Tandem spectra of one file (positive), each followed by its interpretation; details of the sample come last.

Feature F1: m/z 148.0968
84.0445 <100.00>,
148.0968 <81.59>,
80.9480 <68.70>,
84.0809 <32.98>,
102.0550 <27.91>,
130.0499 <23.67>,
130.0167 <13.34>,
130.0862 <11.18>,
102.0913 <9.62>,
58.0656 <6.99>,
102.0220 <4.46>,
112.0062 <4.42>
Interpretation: Composition C6H14NO3+; not identified further. Class: Carboxylic acids and derivatives. (p = 1.00). RT = 0.3 min.
Peaks:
- m/z 148.0968 C6H14NO3+ precursor
- m/z 130.0862 C6H12NO2+ (loss of H2O)
- m/z 102.0913 C5H12NO+ (loss of CH2O2)
- m/z 102.0550 C4H8NO2+ (loss of C2H6O)
- m/z 84.0809 C5H10N+ (loss of CH2O2 + H2O)
- m/z 84.0445 C4H6NO+ (loss of C2H8O2)
- m/z 58.0656 C3H8N+ (loss of C3H6O3)

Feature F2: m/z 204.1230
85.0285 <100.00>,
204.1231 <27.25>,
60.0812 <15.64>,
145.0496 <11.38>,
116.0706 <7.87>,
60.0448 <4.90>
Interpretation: Acetylcarnitine, C9H18NO4, [M]+, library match (level 2). SMILES CC(=O)OC(CC(=O)O)C[N+](C)(C)C Lipid shorthand: CAR 2:0. Stereochemistry is not determined. Class: Lipids and lipid-like molecules / Fatty Acyls. RT = 0.3 min.
Peaks:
- m/z 204.1231 C9H18NO4+ precursor
- m/z 145.0496 C6H9O4+ (loss of C3H9N)
- m/z 85.0285 C4H5O2+ acylcarnitine marker
- m/z 60.0812 C3H10N+ protonated trimethylamine

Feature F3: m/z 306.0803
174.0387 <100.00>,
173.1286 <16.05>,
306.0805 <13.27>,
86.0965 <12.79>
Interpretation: Composition C10H13N5NaO5+; not identified further. Another ion of the same compound would help confirm this. (p = 0.94). RT = 0.4 min.
Peaks:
- m/z 306.0805 C10H13N5NaO5+ precursor
- m/z 174.0387 C5H5N5NaO+

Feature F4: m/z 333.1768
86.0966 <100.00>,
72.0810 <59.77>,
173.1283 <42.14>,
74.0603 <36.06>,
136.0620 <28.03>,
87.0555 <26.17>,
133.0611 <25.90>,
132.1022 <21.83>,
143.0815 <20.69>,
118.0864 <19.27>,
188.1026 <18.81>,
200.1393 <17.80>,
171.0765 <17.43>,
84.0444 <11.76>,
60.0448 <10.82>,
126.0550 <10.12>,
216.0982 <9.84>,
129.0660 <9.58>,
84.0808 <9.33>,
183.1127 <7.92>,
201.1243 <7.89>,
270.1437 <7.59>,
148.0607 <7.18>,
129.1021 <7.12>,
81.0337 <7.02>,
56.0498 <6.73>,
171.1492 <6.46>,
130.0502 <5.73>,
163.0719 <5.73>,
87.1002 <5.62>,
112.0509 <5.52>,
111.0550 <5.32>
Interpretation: Ion C13H25N4O6+, likely [M+H]+ of C13H24N4O6; structure open. (p = 0.95). RT = 0.4 min.
Peaks:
- m/z 270.1437 C12H20N3O4+ (loss of CH5NO2)
- m/z 216.0982 C8H14N3O4+
- m/z 201.1243 C9H17N2O3+
- m/z 200.1393 C9H18N3O2+
- m/z 188.1026 C7H14N3O3+
- m/z 183.1127 C9H15N2O2+
- m/z 173.1283 C8H17N2O2+
- m/z 171.1492 C9H19N2O+
- m/z 171.0765 C7H11N2O3+
- m/z 163.0719 C5H11N2O4+
- m/z 148.0607 C5H10NO4+
- m/z 143.0815 C6H11N2O2+
- m/z 133.0611 C4H9N2O3+
- m/z 132.1022 C6H14NO2+
- m/z 130.0502 C5H8NO3+
- m/z 129.1021 C6H13N2O+
- m/z 129.0660 C5H9N2O2+
- m/z 126.0550 C6H8NO2+
- m/z 118.0864 C5H12NO2+
- m/z 112.0509 C4H6N3O+
- m/z 111.0550 C5H7N2O+
- m/z 87.0555 C3H7N2O+
- m/z 86.0966 C5H12N+
- m/z 84.0808 C5H10N+
- m/z 84.0444 C4H6NO+
- m/z 81.0337 C5H5O+
- m/z 74.0603 C3H8NO+
- m/z 72.0810 C4H10N+
- m/z 60.0448 C2H6NO+
- m/z 56.0498 C3H6N+

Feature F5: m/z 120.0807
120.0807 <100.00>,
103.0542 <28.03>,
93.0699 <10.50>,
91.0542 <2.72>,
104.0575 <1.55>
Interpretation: Composition C8H10N+; not identified further. (p = 1.00). RT = 0.5 min.
Peaks:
- m/z 120.0807 C8H10N+ precursor
- m/z 103.0542 C8H7+ (loss of NH3)
- m/z 93.0699 C7H9+ (loss of HCN)
- m/z 91.0542 C7H7+ (loss of CH3N)

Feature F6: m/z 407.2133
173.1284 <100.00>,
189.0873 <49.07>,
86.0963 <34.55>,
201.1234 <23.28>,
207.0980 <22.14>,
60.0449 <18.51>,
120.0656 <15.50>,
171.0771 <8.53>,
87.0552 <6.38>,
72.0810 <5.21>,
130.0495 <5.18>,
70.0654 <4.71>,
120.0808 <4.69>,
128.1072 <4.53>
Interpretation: Ion C16H31N4O8+, likely [M+H]+ of C16H30N4O8; structure open. Class: Polypeptides. (p = 0.94). RT = 0.6 min.
Peaks:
- m/z 207.0980 C7H15N2O5+
- m/z 201.1234 C9H17N2O3+
- m/z 189.0873 C7H13N2O4+
- m/z 173.1284 C8H17N2O2+
- m/z 171.0771 C7H11N2O3+
- m/z 130.0495 C5H8NO3+
- m/z 128.1072 C7H14NO+
- m/z 120.0808 C8H10N+
- m/z 120.0656 C4H10NO3+
- m/z 87.0552 C3H7N2O+
- m/z 86.0963 C5H12N+
- m/z 72.0810 C4H10N+
- m/z 70.0654 C4H8N+
- m/z 60.0449 C2H6NO+
Ranked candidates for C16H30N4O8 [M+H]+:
- CC(C)CC(NC(=O)C(N)CO)C(=O)NC(CO)C(=O)NC(C(=O)O)C(C)O (in silico), p=12%
- other, p=88%

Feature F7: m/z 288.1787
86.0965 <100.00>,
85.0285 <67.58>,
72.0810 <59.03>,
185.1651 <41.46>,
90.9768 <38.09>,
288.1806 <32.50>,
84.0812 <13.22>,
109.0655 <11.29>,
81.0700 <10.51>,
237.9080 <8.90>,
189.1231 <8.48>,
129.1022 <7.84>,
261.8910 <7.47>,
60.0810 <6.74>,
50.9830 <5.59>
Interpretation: Lipid: CAR 7:1;O (C14H25NO5, [M+H]+). The places of the oxygens and of any double bond are not determined. RT = 0.7 min.
Peaks:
- m/z 288.1806 C14H26NO5+ precursor
- m/z 109.0655 C7H9O+
- m/z 86.0965 C5H12N+
- m/z 85.0285 C4H5O2+
- m/z 84.0812 C5H10N+
- m/z 81.0700 C6H9+
- m/z 72.0810 C4H10N+
- m/z 60.0810 C3H10N+

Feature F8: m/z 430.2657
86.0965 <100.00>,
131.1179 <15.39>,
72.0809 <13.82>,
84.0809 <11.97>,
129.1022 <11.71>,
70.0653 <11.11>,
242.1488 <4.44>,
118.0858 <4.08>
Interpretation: Ion C19H36N5O6+, likely [M+H]+ of C19H35N5O6; structure open. Class: Carboxylic acids and derivatives. (p = 0.95). RT = 1.4 min.
Peaks:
- m/z 242.1488 C11H20N3O3+
- m/z 131.1179 C6H15N2O+
- m/z 129.1022 C6H13N2O+
- m/z 118.0858 C5H12NO2+
- m/z 86.0965 C5H12N+
- m/z 84.0809 C5H10N+
- m/z 72.0809 C4H10N+
- m/z 70.0653 C4H8N+
Ranked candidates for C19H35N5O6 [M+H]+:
- CC(C)CC(N)C(=O)NC(CCC(N)=O)C(=O)NC(C)C(=O)NC(C(=O)O)C(C)C, p=24%
- CCC(C)C(N)C(=O)NC(CCC(N)=O)C(=O)NC(C)C(=O)NC(C(=O)O)C(C)C (in silico), p=15%
- other, p=61%

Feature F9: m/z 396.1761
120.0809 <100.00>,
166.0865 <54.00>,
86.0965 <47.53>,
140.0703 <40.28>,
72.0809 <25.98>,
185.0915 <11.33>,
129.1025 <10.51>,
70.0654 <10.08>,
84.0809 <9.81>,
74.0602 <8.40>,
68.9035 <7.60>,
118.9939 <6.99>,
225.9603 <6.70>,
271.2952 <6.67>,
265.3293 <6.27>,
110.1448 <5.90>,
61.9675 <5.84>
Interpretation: Ion C18H26N3O7+, likely [M+H]+ of C18H25N3O7; structure open. (p = 0.96). RT = 1.5 min.
Peaks:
- m/z 185.0915 C8H13N2O3+
- m/z 166.0865 C9H12NO2+
- m/z 140.0703 C7H10NO2+
- m/z 129.1025 C6H13N2O+
- m/z 120.0809 C8H10N+
- m/z 86.0965 C5H12N+
- m/z 84.0809 C5H10N+
- m/z 74.0602 C3H8NO+
- m/z 72.0809 C4H10N+
- m/z 70.0654 C4H8N+
Ranked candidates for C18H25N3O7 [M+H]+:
- Glu-Thr-Phe, CC(O)C(NC(=O)C(N)CCC(=O)O)C(=O)NC(Cc1ccccc1)C(=O)O, p=48%
- Thr-Glu-Phe, CC(O)C(N)C(=O)NC(CCC(=O)O)C(=O)NC(Cc1ccccc1)C(=O)O, p=4%
- other, p=48%

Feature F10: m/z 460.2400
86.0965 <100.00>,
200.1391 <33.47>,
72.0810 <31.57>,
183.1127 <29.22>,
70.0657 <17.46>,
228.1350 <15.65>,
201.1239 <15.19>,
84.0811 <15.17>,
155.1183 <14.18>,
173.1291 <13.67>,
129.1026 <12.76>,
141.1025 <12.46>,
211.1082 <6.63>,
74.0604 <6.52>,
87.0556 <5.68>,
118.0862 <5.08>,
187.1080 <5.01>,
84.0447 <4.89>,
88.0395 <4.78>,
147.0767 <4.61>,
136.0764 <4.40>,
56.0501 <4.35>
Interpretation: Ion C19H34N5O8+, likely [M+H]+ of C19H33N5O8; structure open. Class: Polypeptides. (p = 0.97). RT = 1.8 min.
Peaks:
- m/z 228.1350 C10H18N3O3+
- m/z 211.1082 C10H15N2O3+
- m/z 201.1239 C9H17N2O3+
- m/z 200.1391 C9H18N3O2+
- m/z 187.1080 C8H15N2O3+
- m/z 183.1127 C9H15N2O2+
- m/z 173.1291 C8H17N2O2+
- m/z 155.1183 C8H15N2O+
- m/z 147.0767 C5H11N2O3+
- m/z 141.1025 C7H13N2O+
- m/z 136.0764 C8H10NO+
- m/z 129.1026 C6H13N2O+
- m/z 118.0862 C5H12NO2+
- m/z 88.0395 C3H6NO2+
- m/z 87.0556 C3H7N2O+
- m/z 86.0965 C5H12N+
- m/z 84.0811 C5H10N+
- m/z 84.0447 C4H6NO+
- m/z 74.0604 C3H8NO+
- m/z 72.0810 C4H10N+
- m/z 70.0657 C4H8N+
- m/z 56.0501 C3H6N+

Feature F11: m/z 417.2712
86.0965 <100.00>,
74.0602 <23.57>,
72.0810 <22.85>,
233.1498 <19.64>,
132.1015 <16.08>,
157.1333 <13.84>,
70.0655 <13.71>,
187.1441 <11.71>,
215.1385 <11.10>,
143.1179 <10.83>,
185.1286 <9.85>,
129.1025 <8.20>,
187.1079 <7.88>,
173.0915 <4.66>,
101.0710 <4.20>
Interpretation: Ion C19H37N4O6+, likely [M+H]+ of C19H36N4O6; structure open. Class: Polypeptides. (p = 0.94). RT = 1.8 min.
Peaks:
- m/z 233.1498 C10H21N2O4+
- m/z 215.1385 C10H19N2O3+
- m/z 187.1441 C9H19N2O2+
- m/z 187.1079 C8H15N2O3+
- m/z 185.1286 C9H17N2O2+
- m/z 173.0915 C7H13N2O3+
- m/z 157.1333 C8H17N2O+
- m/z 143.1179 C7H15N2O+
- m/z 132.1015 C6H14NO2+
- m/z 129.1025 C6H13N2O+
- m/z 101.0710 C4H9N2O+
- m/z 86.0965 C5H12N+
- m/z 74.0602 C3H8NO+
- m/z 72.0810 C4H10N+
- m/z 70.0655 C4H8N+

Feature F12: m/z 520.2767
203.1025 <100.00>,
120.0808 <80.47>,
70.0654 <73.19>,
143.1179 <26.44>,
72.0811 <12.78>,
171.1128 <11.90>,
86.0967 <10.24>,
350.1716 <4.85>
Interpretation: Ion C25H38N5O7+, likely [M+H]+ of C25H37N5O7; structure open. Class: Polypeptides. (p = 1.00). RT = 1.9 min.
Peaks:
- m/z 350.1716 C17H24N3O5+
- m/z 203.1025 C8H15N2O4+
- m/z 171.1128 C8H15N2O2+
- m/z 143.1179 C7H15N2O+
- m/z 120.0808 C8H10N+
- m/z 86.0967 C5H12N+
- m/z 72.0811 C4H10N+
- m/z 70.0654 C4H8N+
Ranked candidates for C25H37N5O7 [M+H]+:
- CC(N)C(=O)NC(C(=O)NC(Cc1ccccc1)C(=O)N1CCCC1C(=O)NC(CO)C(=O)O)C(C)C (in silico), p=14%
- other, p=86%

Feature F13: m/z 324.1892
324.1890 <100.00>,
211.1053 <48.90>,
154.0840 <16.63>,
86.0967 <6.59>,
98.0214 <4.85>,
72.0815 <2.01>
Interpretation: Ion C14H27N3NaO4+, likely [M+Na]+ of C14H27N3O4; structure open. (p = 0.96). RT = 1.9 min.
Peaks:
- m/z 324.1890 C14H27N3NaO4+ precursor
- m/z 211.1053 C8H16N2NaO3+
- m/z 154.0840 C6H13NNaO2+
- m/z 98.0214 C2H5NNaO2+
- m/z 86.0967 C5H12N+
- m/z 72.0815 C4H10N+

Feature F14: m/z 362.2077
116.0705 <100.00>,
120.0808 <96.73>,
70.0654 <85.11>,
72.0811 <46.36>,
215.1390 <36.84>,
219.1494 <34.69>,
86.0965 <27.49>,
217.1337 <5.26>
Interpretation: Ion C19H28N3O4+, likely [M+H]+ of C19H27N3O4; structure open. Class: Carboxylic acids and derivatives. (p = 0.92). RT = 2.0 min.
Peaks:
- m/z 219.1494 C13H19N2O+
- m/z 217.1337 C13H17N2O+
- m/z 215.1390 C10H19N2O3+
- m/z 120.0808 C8H10N+
- m/z 116.0705 C5H10NO2+
- m/z 86.0965 C5H12N+
- m/z 72.0811 C4H10N+
- m/z 70.0654 C4H8N+
Ranked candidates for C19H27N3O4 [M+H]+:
- NCCCCC(=O)NC(Cc1ccccc1)C(=O)N1CCCC1C(=O)O (in silico), p=17%
- Val-Phe-Pro, CC(C)C(N)C(=O)NC(Cc1ccccc1)C(=O)N1CCCC1C(=O)O, p=4%
- other, p=79%

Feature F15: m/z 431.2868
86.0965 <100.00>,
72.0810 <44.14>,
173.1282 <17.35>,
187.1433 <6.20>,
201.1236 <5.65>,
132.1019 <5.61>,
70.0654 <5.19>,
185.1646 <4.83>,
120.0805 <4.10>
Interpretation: Ion C20H39N4O6+, likely [M+H]+ of C20H38N4O6; structure open. (p = 0.95). RT = 2.0 min.
Peaks:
- m/z 201.1236 C9H17N2O3+
- m/z 187.1433 C9H19N2O2+
- m/z 185.1646 C10H21N2O+
- m/z 173.1282 C8H17N2O2+
- m/z 132.1019 C6H14NO2+
- m/z 120.0805 C8H10N+
- m/z 86.0965 C5H12N+
- m/z 72.0810 C4H10N+
- m/z 70.0654 C4H8N+

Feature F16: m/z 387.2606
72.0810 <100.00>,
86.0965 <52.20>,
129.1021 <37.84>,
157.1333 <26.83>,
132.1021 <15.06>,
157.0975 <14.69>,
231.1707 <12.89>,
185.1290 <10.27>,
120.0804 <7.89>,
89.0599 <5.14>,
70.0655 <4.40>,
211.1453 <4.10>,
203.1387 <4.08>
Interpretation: Ion C18H35N4O5+, likely [M+H]+ of C18H34N4O5; structure open. Class: Polypeptides. (p = 0.99). RT = 2.0 min.
Peaks:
- m/z 231.1707 C11H23N2O3+
- m/z 203.1387 C9H19N2O3+
- m/z 185.1290 C9H17N2O2+
- m/z 157.1333 C8H17N2O+
- m/z 157.0975 C7H13N2O2+
- m/z 132.1021 C6H14NO2+
- m/z 129.1021 C6H13N2O+
- m/z 120.0804 C8H10N+
- m/z 86.0965 C5H12N+
- m/z 72.0810 C4H10N+
- m/z 70.0655 C4H8N+
Ranked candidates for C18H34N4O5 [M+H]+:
- CCC(C)C(NC(=O)C(NC(=O)C(NC(=O)CN)C(C)C)C(C)C)C(=O)O (in silico), p=8%
- CC(C)CC(NC(=O)C(NC(=O)C(NC(=O)CN)C(C)C)C(C)C)C(=O)O (in silico), p=3%
- other, p=89%

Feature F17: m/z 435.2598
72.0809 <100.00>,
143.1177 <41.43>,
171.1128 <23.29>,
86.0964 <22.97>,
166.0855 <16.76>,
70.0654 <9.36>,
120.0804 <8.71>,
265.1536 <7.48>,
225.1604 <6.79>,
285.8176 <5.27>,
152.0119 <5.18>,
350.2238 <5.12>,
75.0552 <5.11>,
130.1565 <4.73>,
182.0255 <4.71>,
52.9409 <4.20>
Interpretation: Ion C22H35N4O5+, likely [M+H]+ of C22H34N4O5; structure open. Class: Polypeptides. (p = 0.97). RT = 2.3 min.
Peaks:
- m/z 265.1536 C14H21N2O3+
- m/z 225.1604 C12H21N2O2+
- m/z 171.1128 C8H15N2O2+
- m/z 166.0855 C9H12NO2+
- m/z 143.1177 C7H15N2O+
- m/z 120.0804 C8H10N+
- m/z 86.0964 C5H12N+
- m/z 75.0552 C2H7N2O+
- m/z 72.0809 C4H10N+
- m/z 70.0654 C4H8N+

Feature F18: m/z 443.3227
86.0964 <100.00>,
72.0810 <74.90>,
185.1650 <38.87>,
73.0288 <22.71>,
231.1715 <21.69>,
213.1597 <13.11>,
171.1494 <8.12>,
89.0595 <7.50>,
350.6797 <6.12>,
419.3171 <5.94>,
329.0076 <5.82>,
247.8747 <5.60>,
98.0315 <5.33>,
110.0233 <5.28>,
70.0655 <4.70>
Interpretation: Ion C22H43N4O5+, likely [M+H]+ of C22H42N4O5; structure open. Class: Polypeptides. (p = 0.97). RT = 2.3 min.
Peaks:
- m/z 231.1715 C11H23N2O3+
- m/z 213.1597 C11H21N2O2+
- m/z 185.1650 C10H21N2O+
- m/z 171.1494 C9H19N2O+
- m/z 110.0233 C5H4NO2+
- m/z 86.0964 C5H12N+
- m/z 73.0288 C3H5O2+
- m/z 72.0810 C4H10N+
- m/z 70.0655 C4H8N+
Ranked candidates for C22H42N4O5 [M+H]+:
- CC(C)CC(NC(=O)C(NC(=O)C(CC(C)C)NC(=O)C(N)C(C)C)C(C)C)C(=O)O, p=11%
- other, p=89%

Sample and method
Source given for the study: environmental samples
Mass spectrometer: Q Exactive
Preparation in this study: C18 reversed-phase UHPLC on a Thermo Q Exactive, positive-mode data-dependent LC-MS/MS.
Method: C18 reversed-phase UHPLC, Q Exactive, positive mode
Dataset: EMP 500 Metabolomics
Repository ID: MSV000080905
